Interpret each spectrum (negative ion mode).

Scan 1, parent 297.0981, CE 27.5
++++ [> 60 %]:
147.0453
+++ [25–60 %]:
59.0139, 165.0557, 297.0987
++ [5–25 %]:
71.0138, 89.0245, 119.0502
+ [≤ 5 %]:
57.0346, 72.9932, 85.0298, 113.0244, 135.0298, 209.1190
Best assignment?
Likely formula C14H18O7 ([M-H]-, ion C14H17O7-). Estimated probability 0.99.

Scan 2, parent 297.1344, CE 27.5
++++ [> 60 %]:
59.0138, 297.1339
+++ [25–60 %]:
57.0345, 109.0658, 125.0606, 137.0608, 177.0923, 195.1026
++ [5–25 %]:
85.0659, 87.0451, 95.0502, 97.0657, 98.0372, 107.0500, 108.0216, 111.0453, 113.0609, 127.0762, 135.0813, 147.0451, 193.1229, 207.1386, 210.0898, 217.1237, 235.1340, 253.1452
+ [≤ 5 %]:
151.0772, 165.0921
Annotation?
Likely formula C15H22O6 ([M-H]-, ion C15H21O6-). Estimated probability 0.98.

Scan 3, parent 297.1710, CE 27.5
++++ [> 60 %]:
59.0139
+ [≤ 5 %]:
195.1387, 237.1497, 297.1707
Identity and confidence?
Likely formula C16H26O5 ([M-H]-, ion C16H25O5-). Estimated probability 0.91.

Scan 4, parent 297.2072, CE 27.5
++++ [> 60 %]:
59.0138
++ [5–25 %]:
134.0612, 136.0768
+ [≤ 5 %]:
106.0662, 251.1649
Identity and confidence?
Likely formula C17H30O4 ([M-H]-, ion C17H29O4-). Estimated probability 0.93.

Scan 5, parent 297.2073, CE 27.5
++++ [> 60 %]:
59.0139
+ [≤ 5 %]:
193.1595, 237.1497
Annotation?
Likely formula C17H30O4 ([M-H]-, ion C17H29O4-). Estimated probability 0.96.

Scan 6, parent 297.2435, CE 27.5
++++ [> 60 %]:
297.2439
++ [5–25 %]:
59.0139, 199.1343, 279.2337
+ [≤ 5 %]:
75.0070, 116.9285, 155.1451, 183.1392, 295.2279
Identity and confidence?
Composition C18H33O3-; not identified further. Likely class: Fatty Acyls. Estimated probability 1.00.

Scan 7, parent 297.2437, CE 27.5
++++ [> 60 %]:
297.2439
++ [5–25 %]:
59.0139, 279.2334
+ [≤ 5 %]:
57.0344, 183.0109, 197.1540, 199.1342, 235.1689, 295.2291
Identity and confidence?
Composition C18H33O3-; not identified further. Likely class: Fatty Acyls. Estimated probability 0.99.

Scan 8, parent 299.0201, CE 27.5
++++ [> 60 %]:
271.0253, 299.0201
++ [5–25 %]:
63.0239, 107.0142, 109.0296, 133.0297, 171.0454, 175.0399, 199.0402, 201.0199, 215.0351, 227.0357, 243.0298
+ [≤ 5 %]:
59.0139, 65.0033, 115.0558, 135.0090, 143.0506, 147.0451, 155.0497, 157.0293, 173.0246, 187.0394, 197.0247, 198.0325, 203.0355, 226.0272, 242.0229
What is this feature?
Likely formula C15H8O7 ([M-H]-, ion C15H7O7-). Likely class: Isoflavonoids. Estimated probability 0.99.
Ranked candidates for C15H8O7 [M-H]-: 12% O=c1c2c(O)cc(O)cc2oc2oc3cc(O)c(O)cc3c12 (in silico); 5% Demethylwedelolactone, O=c1oc2cc(O)cc(O)c2c2oc3cc(O)c(O)cc3c12; 4% Isodemethylwedelolactone, O=c1oc2c(O)cc(O)cc2c2oc3cc(O)c(O)cc3c12; 79% other

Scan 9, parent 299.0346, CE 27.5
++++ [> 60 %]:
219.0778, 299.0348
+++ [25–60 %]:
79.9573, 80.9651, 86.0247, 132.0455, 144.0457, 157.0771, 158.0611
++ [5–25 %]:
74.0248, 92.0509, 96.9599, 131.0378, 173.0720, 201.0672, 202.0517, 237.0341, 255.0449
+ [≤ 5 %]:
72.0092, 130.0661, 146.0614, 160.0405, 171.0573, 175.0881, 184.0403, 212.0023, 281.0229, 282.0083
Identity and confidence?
Likely formula C11H12N2O6S ([M-H]-, ion C11H11N2O6S-). Estimated probability 1.00.

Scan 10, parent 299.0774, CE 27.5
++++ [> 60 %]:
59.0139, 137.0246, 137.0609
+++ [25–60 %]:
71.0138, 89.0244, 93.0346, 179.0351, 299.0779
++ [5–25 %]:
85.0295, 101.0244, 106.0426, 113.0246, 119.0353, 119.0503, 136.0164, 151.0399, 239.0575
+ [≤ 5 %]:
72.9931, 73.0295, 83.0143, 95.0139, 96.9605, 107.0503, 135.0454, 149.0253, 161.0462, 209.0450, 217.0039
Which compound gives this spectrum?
Composition C13H15O8-; not identified further. Estimated probability 1.00.

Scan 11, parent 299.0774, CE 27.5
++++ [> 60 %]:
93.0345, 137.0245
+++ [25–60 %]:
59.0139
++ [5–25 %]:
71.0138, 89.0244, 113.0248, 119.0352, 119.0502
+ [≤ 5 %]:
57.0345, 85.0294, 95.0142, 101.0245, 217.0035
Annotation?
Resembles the [M-H]- spectrum of 2-(hydroxymethyl)-6-(3-hydroxy-5-methylphenoxy)oxane-3,4,5-triol (Cc1cc(O)cc(OC2OC(CO)C(O)C(O)C2O)c1, m/z 285.0980); the precursor differs by +O -H2. That gives C13H16O8 ([M-H]-). The scaffold is a hypothesis. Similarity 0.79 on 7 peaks.

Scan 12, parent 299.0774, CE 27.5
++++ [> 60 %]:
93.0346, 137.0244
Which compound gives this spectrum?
Likely formula C13H16O8 ([M-H]-, ion C13H15O8-). Likely class: Organooxygen compounds. Estimated probability 1.00.
Ranked candidates for C13H16O8 [M-H]-: 15% Benzoic acid + 1O, O-Hex, O=C(O)c1ccc(OC2OC(CO)C(O)C(O)C2O)cc1; 85% other

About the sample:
Study organism: Illicium henryi
Mass spectrometer: Q Exactive
Study: Reference metabolome of Illicium henryi, several tissues, redundant spectra removed
